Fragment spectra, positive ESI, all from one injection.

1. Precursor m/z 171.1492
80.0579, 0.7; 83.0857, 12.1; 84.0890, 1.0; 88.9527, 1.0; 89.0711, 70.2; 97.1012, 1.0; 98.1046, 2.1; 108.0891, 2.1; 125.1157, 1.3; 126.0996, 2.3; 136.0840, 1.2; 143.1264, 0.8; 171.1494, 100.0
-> Ion C9H19N2O+, likely [M+H]+ of C9H18N2O; structure open. Retention 5.5 min.
Candidates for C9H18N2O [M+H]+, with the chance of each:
- 2-amino-N-cyclohexylpropanamide, CC(N)C(=O)NC1CCCCC1 (8%)
- 2-(methylamino)-N-(1-methylcyclopentyl)acetamide, CNCC(=O)NC1(C)CCCC1 (4%)
- 1-Cyclohexyl-3-ethylurea, CCNC(=O)NC1CCCCC1 (4%)
- not listed (84%)
Peak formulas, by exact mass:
- 83.0857 C6H11+ (C3H8N2O lost)
- 89.0711 C3H9N2O+ (C6H10 lost)
- 171.1494 C9H19N2O+ precursor

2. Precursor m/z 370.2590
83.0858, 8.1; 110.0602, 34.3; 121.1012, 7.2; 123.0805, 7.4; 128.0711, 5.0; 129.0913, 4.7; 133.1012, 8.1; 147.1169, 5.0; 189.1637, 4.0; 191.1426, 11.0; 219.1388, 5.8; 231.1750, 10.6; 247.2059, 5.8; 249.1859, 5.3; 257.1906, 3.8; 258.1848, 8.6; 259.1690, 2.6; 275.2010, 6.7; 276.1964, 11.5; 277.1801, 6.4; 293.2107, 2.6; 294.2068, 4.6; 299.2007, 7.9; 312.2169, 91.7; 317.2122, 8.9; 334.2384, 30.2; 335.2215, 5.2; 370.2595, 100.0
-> The ion is C20H36NO5+. Retention 5.6 min.
Peak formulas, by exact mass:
- 83.0858 C6H11+
- 110.0602 C6H8NO+
- 123.0805 C8H11O+
- 128.0711 C6H10NO2+
- 129.0913 C7H13O2+
- 133.1012 C10H13+
- 147.1169 C11H15+
- 189.1637 C14H21+
- 191.1426 C13H19O+
- 247.2059 C17H27O+
- 249.1859 C16H25O2+
- 257.1906 C18H25O+
- 258.1848 C17H24NO+
- 275.2010 C18H27O2+ (C2H9NO3 lost)
- 276.1964 C17H26NO2+ (C3H10O3 lost)
- 277.1801 C17H25O3+ (C3H11NO2 lost)
- 294.2068 C17H28NO3+ (C3H8O2 lost)
- 299.2007 C20H27O2+ (H9NO3 lost)
- 312.2169 C17H30NO4+ (C3H6O lost)
- 317.2122 C20H29O3+ (2 H2O + NH3 lost)
- 334.2384 C20H32NO3+ (2 H2O lost)
- 335.2215 C20H31O4+ (H2O + NH3 lost)
- 370.2595 C20H36NO5+ precursor

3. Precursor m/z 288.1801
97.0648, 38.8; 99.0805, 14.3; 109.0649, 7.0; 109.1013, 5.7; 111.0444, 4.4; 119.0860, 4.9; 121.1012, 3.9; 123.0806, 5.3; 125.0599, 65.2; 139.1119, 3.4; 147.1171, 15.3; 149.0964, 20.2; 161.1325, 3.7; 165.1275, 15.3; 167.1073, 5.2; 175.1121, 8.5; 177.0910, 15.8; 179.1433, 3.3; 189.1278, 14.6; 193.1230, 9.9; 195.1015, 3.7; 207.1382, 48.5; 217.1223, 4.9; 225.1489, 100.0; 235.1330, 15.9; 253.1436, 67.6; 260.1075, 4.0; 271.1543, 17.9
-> Ion C14H26NO5+, likely [M+NH4]+ of C14H22O5; structure open. Retention 5.8 min.
Peak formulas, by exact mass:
- 97.0648 C6H9O+
- 99.0805 C6H11O+
- 109.0649 C7H9O+
- 109.1013 C8H13+
- 111.0444 C6H7O2+
- 119.0860 C9H11+
- 123.0806 C8H11O+
- 125.0599 C7H9O2+
- 147.1171 C11H15+
- 149.0964 C10H13O+
- 165.1275 C11H17O+
- 167.1073 C10H15O2+
- 175.1121 C12H15O+
- 177.0910 C11H13O2+
- 189.1278 C13H17O+ (CH9NO4 lost)
- 193.1230 C12H17O2+ (C2H9NO3 lost)
- 207.1382 C13H19O2+ (CH7NO3 lost)
- 217.1223 C14H17O2+ (H9NO3 lost)
- 225.1489 C13H21O3+ (CH5NO2 lost)
- 235.1330 C14H19O3+ (2 H2O + NH3 lost)
- 253.1436 C14H21O4+ (H2O + NH3 lost)
- 271.1543 C14H23O5+ (NH3 lost)

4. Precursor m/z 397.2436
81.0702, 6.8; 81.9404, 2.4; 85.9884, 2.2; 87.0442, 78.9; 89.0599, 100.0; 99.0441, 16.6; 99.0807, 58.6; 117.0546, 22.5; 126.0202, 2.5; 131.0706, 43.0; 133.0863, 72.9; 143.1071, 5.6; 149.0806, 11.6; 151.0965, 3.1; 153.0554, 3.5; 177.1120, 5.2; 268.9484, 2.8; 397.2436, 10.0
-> Ion formula probably C18H37O9+. Retention 5.8 min.
Candidates, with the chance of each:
- Nonaethylene glycol, OCCOCCOCCOCCOCCOCCOCCOCCOCCO as [M+H-H2O]+ (29%)
- C=COCCOCCOCCOCCOCCOCCOCCOCCO as [M+H]+ (23%)
- 1,4,7,10,13,16,19,22,25-nonaoxacycloheptacosane, C1COCCOCCOCCOCCOCCOCCOCCOCCO1 as [M+H]+ (11%)
- CCOCCOCCOCCOCCOCCOCCOCCC(=O)OC as [M+H]+ (6%)
- not listed (31%)
Peak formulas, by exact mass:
- 81.0702 C6H9+
- 87.0442 C4H7O2+
- 89.0599 C4H9O2+
- 99.0441 C5H7O2+
- 99.0807 C6H11O+
- 117.0546 C5H9O3+
- 131.0706 C6H11O3+
- 133.0863 C6H13O3+
- 143.1071 C8H15O2+
- 149.0806 C6H13O4+
- 177.1120 C8H17O4+
- 397.2436 C18H37O9+ precursor

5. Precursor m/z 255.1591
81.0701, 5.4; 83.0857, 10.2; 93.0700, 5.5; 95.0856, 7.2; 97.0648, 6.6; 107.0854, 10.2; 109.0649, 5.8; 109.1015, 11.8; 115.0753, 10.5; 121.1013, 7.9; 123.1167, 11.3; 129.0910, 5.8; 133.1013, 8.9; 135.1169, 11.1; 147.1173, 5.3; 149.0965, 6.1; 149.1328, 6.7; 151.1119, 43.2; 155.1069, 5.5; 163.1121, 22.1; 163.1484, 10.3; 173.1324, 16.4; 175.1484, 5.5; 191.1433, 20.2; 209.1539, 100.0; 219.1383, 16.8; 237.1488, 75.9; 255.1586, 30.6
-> Level 3: related to the [M+H]+ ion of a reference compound, CC(C(=O)O)=C1CCC2(C)CCC(O)C(C)C2C1=O, with -C (-12.0000 Da). 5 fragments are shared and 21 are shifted. Likely C14H22O4, observed as [M+H]+. The formula is firmer than the structure. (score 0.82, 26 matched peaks). Retention 5.9 min.
Peak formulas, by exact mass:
- 81.0701 C6H9+
- 83.0857 C6H11+
- 93.0700 C7H9+
- 95.0856 C7H11+
- 97.0648 C6H9O+
- 107.0854 C8H11+
- 109.0649 C7H9O+
- 109.1015 C8H13+
- 133.1013 C10H13+
- 147.1173 C11H15+
- 149.0965 C10H13O+
- 149.1328 C11H17+
- 163.1121 C11H15O+ (C3H8O3 lost)
- 163.1484 C12H19+ (C2H4O4 lost)
- 173.1324 C13H17+ (CH6O4 lost)
- 175.1484 C13H19+ (CH4O4 lost)
- 191.1433 C13H19O+ (CH2O2 + H2O lost)
- 209.1539 C13H21O2+ (CH2O2 lost)
- 219.1383 C14H19O2+ (2 H2O lost)
- 237.1488 C14H21O3+ (H2O lost)
- 255.1586 C14H23O4+ precursor

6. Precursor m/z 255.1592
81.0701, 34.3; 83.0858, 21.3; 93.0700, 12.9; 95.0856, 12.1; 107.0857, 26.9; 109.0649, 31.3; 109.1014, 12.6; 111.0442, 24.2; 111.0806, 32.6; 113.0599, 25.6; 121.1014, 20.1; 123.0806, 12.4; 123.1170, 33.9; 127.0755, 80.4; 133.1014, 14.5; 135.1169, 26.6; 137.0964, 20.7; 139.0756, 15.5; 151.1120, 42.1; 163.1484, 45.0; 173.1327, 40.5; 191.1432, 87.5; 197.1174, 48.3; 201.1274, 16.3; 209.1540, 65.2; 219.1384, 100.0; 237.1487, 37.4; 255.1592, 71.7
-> The ion is C14H23O4+. Retention 6.1 min.
Peak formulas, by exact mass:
- 81.0701 C6H9+
- 83.0858 C6H11+
- 93.0700 C7H9+
- 95.0856 C7H11+
- 107.0857 C8H11+
- 109.0649 C7H9O+
- 109.1014 C8H13+
- 111.0442 C6H7O2+
- 111.0806 C7H11O+
- 113.0599 C6H9O2+
- 123.0806 C8H11O+
- 127.0755 C7H11O2+
- 133.1014 C10H13+
- 137.0964 C9H13O+
- 139.0756 C8H11O2+
- 163.1484 C12H19+ (C2H4O4 lost)
- 173.1327 C13H17+ (CH6O4 lost)
- 191.1432 C13H19O+ (CH2O2 + H2O lost)
- 197.1174 C11H17O3+ (C3H6O lost)
- 201.1274 C14H17O+ (3 H2O lost)
- 209.1540 C13H21O2+ (CH2O2 lost)
- 219.1384 C14H19O2+ (2 H2O lost)
- 237.1487 C14H21O3+ (H2O lost)
- 255.1592 C14H23O4+ precursor

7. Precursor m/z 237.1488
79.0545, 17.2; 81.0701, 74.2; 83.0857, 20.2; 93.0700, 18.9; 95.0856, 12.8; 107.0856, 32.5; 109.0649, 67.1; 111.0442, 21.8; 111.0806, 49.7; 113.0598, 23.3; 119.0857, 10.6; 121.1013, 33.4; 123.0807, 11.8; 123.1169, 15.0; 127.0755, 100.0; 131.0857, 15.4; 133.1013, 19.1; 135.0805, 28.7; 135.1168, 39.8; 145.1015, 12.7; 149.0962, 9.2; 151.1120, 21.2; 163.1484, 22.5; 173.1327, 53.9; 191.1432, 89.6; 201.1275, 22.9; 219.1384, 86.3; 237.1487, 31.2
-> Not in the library, but it fragments like Rupestonic acid (C=C(C(=O)O)C1CCC(C)C2CC(=O)C(C)=C2C1) offset by -12.0000 = -C. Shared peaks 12, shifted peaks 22. Ion C14H21O3+, neutral C14H20O3. The link is tentative. Possibly an in-source product of scan 6. Retention 6.2 min.
Peak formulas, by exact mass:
- 79.0545 C6H7+
- 81.0701 C6H9+
- 83.0857 C6H11+
- 93.0700 C7H9+
- 95.0856 C7H11+
- 107.0856 C8H11+
- 109.0649 C7H9O+
- 111.0442 C6H7O2+
- 111.0806 C7H11O+
- 119.0857 C9H11+
- 123.0807 C8H11O+
- 131.0857 C10H11+
- 133.1013 C10H13+
- 135.0805 C9H11O+
- 145.1015 C11H13+ (C3H8O3 lost)
- 149.0962 C10H13O+ (C4H8O2 lost)
- 163.1484 C12H19+ (C2H2O3 lost)
- 173.1327 C13H17+ (CH2O2 + H2O lost)
- 191.1432 C13H19O+ (CH2O2 lost)
- 201.1275 C14H17O+ (2 H2O lost)
- 219.1384 C14H19O2+ (H2O lost)
- 237.1487 C14H21O3+ precursor

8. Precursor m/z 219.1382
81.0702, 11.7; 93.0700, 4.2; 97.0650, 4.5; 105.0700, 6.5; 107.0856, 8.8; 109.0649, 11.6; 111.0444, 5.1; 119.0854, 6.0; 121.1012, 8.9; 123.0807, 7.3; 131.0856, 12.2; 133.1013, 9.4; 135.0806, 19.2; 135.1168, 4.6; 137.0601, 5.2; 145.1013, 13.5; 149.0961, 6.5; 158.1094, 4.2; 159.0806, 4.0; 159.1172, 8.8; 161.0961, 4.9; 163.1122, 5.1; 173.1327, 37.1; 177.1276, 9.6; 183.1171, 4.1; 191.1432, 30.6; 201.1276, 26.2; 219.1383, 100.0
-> The ion is C14H19O2+. Retention 6.2 min.
Peak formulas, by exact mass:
- 81.0702 C6H9+
- 93.0700 C7H9+
- 97.0650 C6H9O+
- 105.0700 C8H9+
- 107.0856 C8H11+
- 109.0649 C7H9O+
- 111.0444 C6H7O2+
- 119.0854 C9H11+
- 123.0807 C8H11O+ (C6H8O lost)
- 131.0856 C10H11+ (C4H8O2 lost)
- 133.1013 C10H13+ (C4H6O2 lost)
- 135.0806 C9H11O+ (C5H8O lost)
- 137.0601 C8H9O2+ (C6H10 lost)
- 145.1013 C11H13+ (C3H6O2 lost)
- 149.0961 C10H13O+ (C4H6O lost)
- 158.1094 C12H14+•
- 159.0806 C11H11O+ (C3H8O lost)
- 159.1172 C12H15+ (C2H4O2 lost)
- 161.0961 C11H13O+ (C3H6O lost)
- 163.1122 C11H15O+ (C3H4O lost)
- 173.1327 C13H17+ (CH2O2 lost)
- 177.1276 C12H17O+ (C2H2O lost)
- 183.1171 C14H15+ (2 H2O lost)
- 191.1432 C13H19O+ (CO lost)
- 201.1276 C14H17O+ (H2O lost)
- 219.1383 C14H19O2+ precursor

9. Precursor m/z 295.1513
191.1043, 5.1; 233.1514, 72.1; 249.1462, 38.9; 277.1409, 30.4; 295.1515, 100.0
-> Ion C14H24NaO5+, likely [M+Na]+ of C14H24O5; structure open. This ion alone may not settle the call. Retention 6.2 min.
Peak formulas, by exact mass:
- 191.1043 C10H16NaO2+
- 233.1514 C13H22NaO2+ (CH2O3 lost)
- 249.1462 C13H22NaO3+ (CH2O2 lost)
- 277.1409 C14H22NaO4+ (H2O lost)
- 295.1515 C14H24NaO5+ precursor

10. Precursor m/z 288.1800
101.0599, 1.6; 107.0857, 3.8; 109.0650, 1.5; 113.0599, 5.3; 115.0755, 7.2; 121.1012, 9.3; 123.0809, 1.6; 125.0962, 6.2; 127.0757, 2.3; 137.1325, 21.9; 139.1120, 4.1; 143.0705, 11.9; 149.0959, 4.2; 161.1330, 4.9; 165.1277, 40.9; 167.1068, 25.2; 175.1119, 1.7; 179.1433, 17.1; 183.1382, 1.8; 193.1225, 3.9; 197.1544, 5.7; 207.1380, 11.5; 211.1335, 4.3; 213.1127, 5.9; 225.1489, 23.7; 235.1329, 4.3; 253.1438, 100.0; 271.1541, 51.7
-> Ion C14H26NO5+, likely [M+NH4]+ of C14H22O5; structure open. Retention 6.2 min.
Peak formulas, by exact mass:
- 113.0599 C6H9O2+
- 115.0755 C6H11O2+
- 125.0962 C8H13O+
- 137.1325 C10H17+
- 139.1120 C9H15O+
- 143.0705 C7H11O3+
- 149.0959 C10H13O+
- 161.1330 C12H17+
- 165.1277 C11H17O+
- 167.1068 C10H15O2+
- 179.1433 C12H19O+
- 197.1544 C12H21O2+ (C2H5NO3 lost)
- 207.1380 C13H19O2+ (CH7NO3 lost)
- 211.1335 C12H19O3+ (C2H7NO2 lost)
- 213.1127 C11H17O4+ (C3H9NO lost)
- 225.1489 C13H21O3+ (CH5NO2 lost)
- 235.1329 C14H19O3+ (2 H2O + NH3 lost)
- 253.1438 C14H21O4+ (H2O + NH3 lost)
- 271.1541 C14H23O5+ (NH3 lost)

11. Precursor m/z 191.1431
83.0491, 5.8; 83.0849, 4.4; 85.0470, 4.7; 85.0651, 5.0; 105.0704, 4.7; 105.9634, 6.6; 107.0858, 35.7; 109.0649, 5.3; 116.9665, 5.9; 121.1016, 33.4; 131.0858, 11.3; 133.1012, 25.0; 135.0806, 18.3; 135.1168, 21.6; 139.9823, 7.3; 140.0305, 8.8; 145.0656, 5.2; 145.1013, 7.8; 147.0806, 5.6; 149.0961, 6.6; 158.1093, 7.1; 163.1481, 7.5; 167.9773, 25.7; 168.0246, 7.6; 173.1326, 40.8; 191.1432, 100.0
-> The ion is C13H19O+. Retention 6.2 min.
Peak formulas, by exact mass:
- 83.0491 C5H7O+
- 83.0849 C6H11+
- 85.0651 C5H9O+
- 105.0704 C8H9+ (C5H10O lost)
- 107.0858 C8H11+ (C5H8O lost)
- 109.0649 C7H9O+ (C6H10 lost)
- 131.0858 C10H11+ (C3H8O lost)
- 133.1012 C10H13+ (C3H6O lost)
- 135.0806 C9H11O+ (C4H8 lost)
- 145.1013 C11H13+ (C2H6O lost)
- 147.0806 C10H11O+ (C3H8 lost)
- 149.0961 C10H13O+ (C3H6 lost)
- 158.1093 C12H14+•
- 163.1481 C12H19+ (CO lost)
- 173.1326 C13H17+ (H2O lost)
- 191.1432 C13H19O+ precursor

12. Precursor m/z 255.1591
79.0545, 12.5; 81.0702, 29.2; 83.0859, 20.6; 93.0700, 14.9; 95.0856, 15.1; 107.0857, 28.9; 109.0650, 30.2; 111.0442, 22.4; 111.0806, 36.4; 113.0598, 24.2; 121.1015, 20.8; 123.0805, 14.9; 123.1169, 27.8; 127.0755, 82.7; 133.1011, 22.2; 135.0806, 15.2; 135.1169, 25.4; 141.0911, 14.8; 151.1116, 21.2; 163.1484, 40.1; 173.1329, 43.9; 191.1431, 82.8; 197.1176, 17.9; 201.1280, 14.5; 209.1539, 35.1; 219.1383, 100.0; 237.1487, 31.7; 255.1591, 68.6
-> The ion is C14H23O4+. Retention 6.2 min.
Peak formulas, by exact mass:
- 79.0545 C6H7+
- 81.0702 C6H9+
- 83.0859 C6H11+
- 93.0700 C7H9+
- 95.0856 C7H11+
- 107.0857 C8H11+
- 109.0650 C7H9O+
- 111.0442 C6H7O2+
- 111.0806 C7H11O+
- 113.0598 C6H9O2+
- 123.0805 C8H11O+
- 127.0755 C7H11O2+
- 133.1011 C10H13+
- 135.0806 C9H11O+
- 141.0911 C8H13O2+
- 163.1484 C12H19+ (C2H4O4 lost)
- 173.1329 C13H17+ (CH6O4 lost)
- 191.1431 C13H19O+ (CH2O2 + H2O lost)
- 197.1176 C11H17O3+ (C3H6O lost)
- 201.1280 C14H17O+ (3 H2O lost)
- 209.1539 C13H21O2+ (CH2O2 lost)
- 219.1383 C14H19O2+ (2 H2O lost)
- 237.1487 C14H21O3+ (H2O lost)
- 255.1591 C14H23O4+ precursor

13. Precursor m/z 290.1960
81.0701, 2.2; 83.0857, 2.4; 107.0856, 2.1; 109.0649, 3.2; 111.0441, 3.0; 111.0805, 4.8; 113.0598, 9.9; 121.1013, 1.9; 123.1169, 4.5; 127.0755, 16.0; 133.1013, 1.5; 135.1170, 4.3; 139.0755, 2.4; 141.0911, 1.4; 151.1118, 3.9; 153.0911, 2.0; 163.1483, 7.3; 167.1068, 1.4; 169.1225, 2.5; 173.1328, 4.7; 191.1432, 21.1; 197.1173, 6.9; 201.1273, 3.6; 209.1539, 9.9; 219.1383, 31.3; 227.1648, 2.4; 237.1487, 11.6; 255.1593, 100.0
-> The ion is C14H28NO5+. Retention 6.3 min.
Peak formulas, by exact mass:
- 111.0805 C7H11O+
- 113.0598 C6H9O2+
- 127.0755 C7H11O2+
- 163.1483 C12H19+
- 173.1328 C13H17+
- 191.1432 C13H19O+ (CH9NO4 lost)
- 197.1173 C11H17O3+ (C3H11NO2 lost)
- 209.1539 C13H21O2+ (CH7NO3 lost)
- 219.1383 C14H19O2+ (H9NO3 lost)
- 237.1487 C14H21O3+ (2 H2O + NH3 lost)
- 255.1593 C14H23O4+ (H2O + NH3 lost)

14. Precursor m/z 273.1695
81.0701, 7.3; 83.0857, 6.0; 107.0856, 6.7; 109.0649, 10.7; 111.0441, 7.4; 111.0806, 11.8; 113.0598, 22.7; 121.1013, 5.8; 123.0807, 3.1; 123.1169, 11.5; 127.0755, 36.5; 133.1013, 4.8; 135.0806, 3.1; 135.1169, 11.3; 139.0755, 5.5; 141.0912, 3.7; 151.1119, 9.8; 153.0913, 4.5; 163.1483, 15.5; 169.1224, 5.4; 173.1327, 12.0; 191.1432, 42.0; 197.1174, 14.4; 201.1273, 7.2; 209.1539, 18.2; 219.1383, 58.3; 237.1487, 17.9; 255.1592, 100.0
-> Ion C14H25O5+, likely [M+H]+ of C14H24O5; structure open. Retention 6.3 min.
Peak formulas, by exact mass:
- 81.0701 C6H9+
- 83.0857 C6H11+
- 107.0856 C8H11+
- 109.0649 C7H9O+
- 111.0441 C6H7O2+
- 111.0806 C7H11O+
- 113.0598 C6H9O2+
- 127.0755 C7H11O2+
- 133.1013 C10H13+
- 139.0755 C8H11O2+
- 153.0913 C9H13O2+
- 163.1483 C12H19+
- 169.1224 C10H17O2+
- 173.1327 C13H17+
- 191.1432 C13H19O+ (CH6O4 lost)
- 197.1174 C11H17O3+ (C3H8O2 lost)
- 201.1273 C14H17O+ (H8O4 lost)
- 209.1539 C13H21O2+ (CH2O2 + H2O lost)
- 219.1383 C14H19O2+ (3 H2O lost)
- 237.1487 C14H21O3+ (2 H2O lost)
- 255.1592 C14H23O4+ (H2O lost)

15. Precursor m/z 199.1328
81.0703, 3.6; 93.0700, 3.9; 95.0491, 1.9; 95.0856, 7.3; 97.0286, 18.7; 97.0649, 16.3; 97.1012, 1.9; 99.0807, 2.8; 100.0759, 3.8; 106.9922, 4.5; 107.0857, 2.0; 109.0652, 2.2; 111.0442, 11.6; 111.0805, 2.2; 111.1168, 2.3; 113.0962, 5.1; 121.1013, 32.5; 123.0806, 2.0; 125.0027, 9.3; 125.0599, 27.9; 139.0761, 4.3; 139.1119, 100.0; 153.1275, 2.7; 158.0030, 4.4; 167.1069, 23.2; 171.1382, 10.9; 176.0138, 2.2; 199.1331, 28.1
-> The ion is C11H19O3+. Retention 6.3 min.
Peak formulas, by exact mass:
- 95.0856 C7H11+
- 97.0286 C5H5O2+
- 97.0649 C6H9O+
- 111.0442 C6H7O2+ (C5H12O lost)
- 113.0962 C7H13O+ (C4H6O2 lost)
- 125.0599 C7H9O2+ (C4H10O lost)
- 139.0761 C8H11O2+ (C3H8O lost)
- 139.1119 C9H15O+ (C2H4O2 lost)
- 167.1069 C10H15O2+ (CH4O lost)
- 171.1382 C10H19O2+ (CO lost)
- 199.1331 C11H19O3+ precursor

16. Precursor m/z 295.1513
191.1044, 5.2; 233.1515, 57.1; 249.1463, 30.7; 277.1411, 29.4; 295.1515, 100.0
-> Ion C14H24NaO5+, likely [M+Na]+ of C14H24O5; structure open. This ion alone may not settle the call. Retention 6.3 min.
Peak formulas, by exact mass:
- 191.1044 C10H16NaO2+
- 233.1515 C13H22NaO2+ (CH2O3 lost)
- 249.1463 C13H22NaO3+ (CH2O2 lost)
- 277.1411 C14H22NaO4+ (H2O lost)
- 295.1515 C14H24NaO5+ precursor

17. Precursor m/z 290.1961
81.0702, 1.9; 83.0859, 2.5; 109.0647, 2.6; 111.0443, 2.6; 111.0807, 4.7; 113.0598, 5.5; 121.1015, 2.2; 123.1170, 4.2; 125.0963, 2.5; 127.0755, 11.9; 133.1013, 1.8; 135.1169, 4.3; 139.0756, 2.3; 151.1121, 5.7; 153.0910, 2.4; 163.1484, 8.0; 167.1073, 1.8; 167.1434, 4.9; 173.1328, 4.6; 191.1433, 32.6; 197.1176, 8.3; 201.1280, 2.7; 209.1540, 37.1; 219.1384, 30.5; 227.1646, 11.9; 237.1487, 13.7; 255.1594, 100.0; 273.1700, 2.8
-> Ion C14H28NO5+, likely [M+NH4]+ of C14H24O5; structure open. Retention 6.4 min.
Peak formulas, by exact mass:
- 111.0807 C7H11O+
- 113.0598 C6H9O2+
- 127.0755 C7H11O2+
- 163.1484 C12H19+
- 167.1434 C11H19O+
- 173.1328 C13H17+
- 191.1433 C13H19O+ (CH9NO4 lost)
- 197.1176 C11H17O3+ (C3H11NO2 lost)
- 209.1540 C13H21O2+ (CH7NO3 lost)
- 219.1384 C14H19O2+ (H9NO3 lost)
- 227.1646 C13H23O3+ (CH5NO2 lost)
- 237.1487 C14H21O3+ (2 H2O + NH3 lost)
- 255.1594 C14H23O4+ (H2O + NH3 lost)

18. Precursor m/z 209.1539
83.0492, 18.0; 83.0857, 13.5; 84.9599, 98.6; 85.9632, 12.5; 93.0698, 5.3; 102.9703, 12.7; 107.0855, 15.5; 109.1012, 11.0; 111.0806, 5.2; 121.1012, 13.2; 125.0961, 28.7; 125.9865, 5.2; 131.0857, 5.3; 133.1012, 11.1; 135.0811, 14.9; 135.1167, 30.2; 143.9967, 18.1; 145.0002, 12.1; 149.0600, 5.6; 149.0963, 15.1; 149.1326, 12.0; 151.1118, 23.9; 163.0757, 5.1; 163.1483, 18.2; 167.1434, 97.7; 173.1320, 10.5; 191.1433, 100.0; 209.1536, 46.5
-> The ion is C13H21O2+. Retention 6.4 min.
Peak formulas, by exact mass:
- 83.0492 C5H7O+
- 83.0857 C6H11+
- 93.0698 C7H9+
- 107.0855 C8H11+
- 109.1012 C8H13+
- 111.0806 C7H11O+ (C6H10O lost)
- 125.0961 C8H13O+ (C5H8O lost)
- 131.0857 C10H11+ (C3H10O2 lost)
- 133.1012 C10H13+ (C3H8O2 lost)
- 135.0811 C9H11O+ (C4H10O lost)
- 149.0963 C10H13O+ (C3H8O lost)
- 149.1326 C11H17+ (C2H4O2 lost)
- 163.1483 C12H19+ (CH2O2 lost)
- 167.1434 C11H19O+ (C2H2O lost)
- 173.1320 C13H17+ (2 H2O lost)
- 191.1433 C13H19O+ (H2O lost)
- 209.1536 C13H21O2+ precursor

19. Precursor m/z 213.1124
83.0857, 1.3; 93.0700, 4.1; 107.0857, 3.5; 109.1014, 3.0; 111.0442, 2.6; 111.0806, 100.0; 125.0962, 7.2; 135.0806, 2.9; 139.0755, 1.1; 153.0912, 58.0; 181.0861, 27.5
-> The ion is C11H17O4+. Retention 6.6 min.
Peak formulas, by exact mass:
- 93.0700 C7H9+
- 111.0806 C7H11O+
- 125.0962 C8H13O+ (C3H4O3 lost)
- 153.0912 C9H13O2+ (C2H4O2 lost)
- 181.0861 C10H13O3+ (CH4O lost)

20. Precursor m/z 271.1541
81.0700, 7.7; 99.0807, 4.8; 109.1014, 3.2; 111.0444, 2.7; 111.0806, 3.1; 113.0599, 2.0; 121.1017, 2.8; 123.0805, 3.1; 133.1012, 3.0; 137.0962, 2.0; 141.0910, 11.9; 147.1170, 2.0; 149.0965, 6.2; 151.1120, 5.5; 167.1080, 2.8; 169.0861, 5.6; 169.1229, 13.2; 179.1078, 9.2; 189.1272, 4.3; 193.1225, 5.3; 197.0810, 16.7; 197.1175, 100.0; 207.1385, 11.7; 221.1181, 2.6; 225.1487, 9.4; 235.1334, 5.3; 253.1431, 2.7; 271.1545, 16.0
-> The ion is C14H23O5+. Retention 6.6 min.
Peak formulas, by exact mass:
- 81.0700 C6H9+
- 99.0807 C6H11O+
- 141.0910 C8H13O2+
- 149.0965 C10H13O+
- 169.0861 C9H13O3+
- 169.1229 C10H17O2+
- 179.1078 C11H15O2+ (C3H8O3 lost)
- 189.1272 C13H17O+ (CH6O4 lost)
- 193.1225 C12H17O2+ (C2H6O3 lost)
- 197.0810 C10H13O4+ (C4H10O lost)
- 197.1175 C11H17O3+ (C3H6O2 lost)
- 207.1385 C13H19O2+ (CH2O2 + H2O lost)
- 225.1487 C13H21O3+ (CH2O2 lost)
- 235.1334 C14H19O3+ (2 H2O lost)
- 271.1545 C14H23O5+ precursor

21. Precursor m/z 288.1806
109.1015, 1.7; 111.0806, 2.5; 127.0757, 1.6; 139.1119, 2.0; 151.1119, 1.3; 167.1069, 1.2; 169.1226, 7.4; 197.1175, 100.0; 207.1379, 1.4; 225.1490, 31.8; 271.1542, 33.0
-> The ion is C14H26NO5+. Retention 6.7 min.
Peak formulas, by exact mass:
- 169.1226 C10H17O2+
- 197.1175 C11H17O3+ (C3H9NO2 lost)
- 225.1490 C13H21O3+ (CH5NO2 lost)
- 271.1542 C14H23O5+ (NH3 lost)

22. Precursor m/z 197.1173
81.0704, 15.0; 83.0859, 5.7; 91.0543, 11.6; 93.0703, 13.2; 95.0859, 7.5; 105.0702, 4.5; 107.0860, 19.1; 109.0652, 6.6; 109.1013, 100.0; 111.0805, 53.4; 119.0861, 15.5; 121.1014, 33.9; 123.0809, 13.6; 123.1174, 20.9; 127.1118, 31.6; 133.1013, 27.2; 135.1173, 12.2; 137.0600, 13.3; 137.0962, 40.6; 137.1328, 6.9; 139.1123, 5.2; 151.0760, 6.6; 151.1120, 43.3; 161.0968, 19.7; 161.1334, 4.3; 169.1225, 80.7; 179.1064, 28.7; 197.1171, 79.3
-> The ion is C11H17O3+. Retention 6.7 min.
Peak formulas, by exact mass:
- 81.0704 C6H9+
- 83.0859 C6H11+
- 91.0543 C7H7+
- 93.0703 C7H9+
- 95.0859 C7H11+
- 105.0702 C8H9+ (C3H8O3 lost)
- 107.0860 C8H11+ (C3H6O3 lost)
- 109.0652 C7H9O+ (C4H8O2 lost)
- 109.1013 C8H13+ (C3H4O3 lost)
- 111.0805 C7H11O+ (C4H6O2 lost)
- 119.0861 C9H11+ (C2H6O3 lost)
- 123.0809 C8H11O+ (C3H6O2 lost)
- 127.1118 C8H15O+ (C3H2O2 lost)
- 133.1013 C10H13+ (CH2O2 + H2O lost)
- 137.0600 C8H9O2+ (C3H8O lost)
- 137.0962 C9H13O+ (C2H4O2 lost)
- 139.1123 C9H15O+ (C2H2O2 lost)
- 151.0760 C9H11O2+ (C2H6O lost)
- 161.0968 C11H13O+ (2 H2O lost)
- 169.1225 C10H17O2+ (CO lost)
- 179.1064 C11H15O2+ (H2O lost)
- 197.1171 C11H17O3+ precursor

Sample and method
Source given for the study: environmental samples
Acquired on: Q Exactive
Extract: solid-phase extraction (PPL)
Setting: coral reef, Moorea
Material: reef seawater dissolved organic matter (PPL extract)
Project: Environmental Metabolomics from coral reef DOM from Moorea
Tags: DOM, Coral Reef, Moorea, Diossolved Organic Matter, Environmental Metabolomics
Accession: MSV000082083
